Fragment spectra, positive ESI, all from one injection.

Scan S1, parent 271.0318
156.011 100 C6H6NO2S+ (*S(=O)(=O)c1ccc(N)cc1)
271.032 48 C9H11N4O2S2+ (precursor)
92.049 13 C6H6N+ (*c1ccc(N)cc1)
108.044 11 C6H6NO+
157.013 7
116.028 6 C3H6N3S+
269.177 4
110.059 2
251.165 1
233.150 1
158.005 1
120.054 1
266.032 1
C9H10N4O2S2, seen as [M+H]+. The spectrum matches sulfamethizole, Cc1nnc(NS(=O)(=O)c2ccc(N)cc2)s1 (MSI level 2). RT = 2.2 min

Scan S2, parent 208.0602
162.055 100 C9H8NO2+ (loss of CH2O2)
190.049 26 C10H8NO3+ (loss of H2O)
208.059 24 C10H10NO4+ (precursor)
163.059 7
116.051 4
191.054 4
144.045 2
148.036 2
134.060 2
195.136 1
162.011 1
Likely formula C10H9NO4 ([M+H]+, ion C10H10NO4+). Estimated probability 0.98. RT = 1.5 min.
Possible structures for C10H9NO4 [M+H]+ (probability): 0.08 2-(6-hydroxy-2-oxo-1,3-dihydroindol-3-yl)acetic acid, O=C(O)CC1C(=O)Nc2cc(O)ccc21; 0.07 2-(7-hydroxy-2-oxo-1,3-dihydroindol-3-yl)acetic acid, O=C(O)CC1C(=O)Nc2c(O)cccc21; 0.05 2-(5-hydroxy-2-oxo-1,3-dihydroindol-3-yl)acetic acid, O=C(O)CC1C(=O)Nc2ccc(O)cc21 (in silico); 0.80 not listed

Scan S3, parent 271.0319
156.011 100 C6H6NO2S+ (*S(=O)(=O)c1ccc(N)cc1)
271.032 43 C9H11N4O2S2+ (precursor)
108.043 15
92.048 12 C6H6N+ (*c1ccc(N)cc1)
269.177 6
157.013 6
116.026 4
93.052 2
266.033 2
158.007 2
193.120 2
234.156 2
120.052 2
252.163 2
135.080 1
195.054 1
265.026 1
268.887 1
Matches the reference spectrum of sulfamethizole. Formula C9H10N4O2S2, ion [M+H]+, structure Cc1nnc(NS(=O)(=O)c2ccc(N)cc2)s1. Class: Benzene and substituted derivatives. RT = 2.2 min

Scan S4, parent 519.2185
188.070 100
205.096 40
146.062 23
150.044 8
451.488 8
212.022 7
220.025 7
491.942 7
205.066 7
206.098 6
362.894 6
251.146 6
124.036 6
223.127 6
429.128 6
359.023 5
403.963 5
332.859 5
Unknown. RT = 1.0 min

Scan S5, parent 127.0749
127.075 100 C7H11O2+ (precursor)
81.070 39 C6H9+ (loss of CH2O2)
109.064 18 C7H9O+ (loss of H2O)
84.958 12
79.053 5 C6H7+ (loss of CH4O2)
109.025 4
102.971 4
82.065 2
110.067 2
113.018 1
99.081 1
108.852 1
Likely formula C7H10O2 ([M+H]+, ion C7H11O2+). Estimated probability 0.93. RT = 0.8 min.
Possible structures for C7H10O2 [M+H]+ (probability): 0.30 CC1CC(C)C(=O)C1=O; 0.11 1-Cyclohexene-1-carboxylic acid, O=C(O)C1=CCCCC1; 0.05 3,4-Dimethyl-1,2-cyclopentanedione, CC1CC(=O)C(=O)C1C; 0.05 3-Methyl-1,2-cyclohexanedione, CC1CCCC(=O)C1=O; 0.03 3,3-dimethylcyclopentane-1,2-dione, CC1(C)CCC(=O)C1=O; 0.46 not listed

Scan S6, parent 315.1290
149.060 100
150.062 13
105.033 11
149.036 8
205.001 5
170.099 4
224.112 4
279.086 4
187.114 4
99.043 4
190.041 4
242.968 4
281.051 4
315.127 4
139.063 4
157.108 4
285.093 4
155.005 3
Unknown. RT = 2.0 min

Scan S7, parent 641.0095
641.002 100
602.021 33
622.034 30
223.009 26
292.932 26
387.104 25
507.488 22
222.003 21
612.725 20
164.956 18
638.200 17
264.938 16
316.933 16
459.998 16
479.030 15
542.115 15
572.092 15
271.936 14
Not annotated. RT = 2.0 min

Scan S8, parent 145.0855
127.074 100 C7H11O2+ (loss of H2O)
81.069 33 C6H9+ (loss of CH2O2 + H2O)
109.064 27 C7H9O+ (loss of 2 H2O)
145.085 21 C7H13O3+ (precursor)
84.958 7
79.051 5
87.007 4
88.023 3
139.020 3
82.074 3
81.033 2
118.062 2
127.038 2
110.071 2
99.033 2
Likely formula C7H12O3 ([M+H]+, ion C7H13O3+). Estimated probability 0.87. RT = 0.8 min

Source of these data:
Organism: Homo sapiens
MS platform: impact
Extract: ethanol-water (9:1)
Material: feces
Clinical group: healthy
Method: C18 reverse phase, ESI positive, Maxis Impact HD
Time: day 2
Title: Malawi Legume Study
Repository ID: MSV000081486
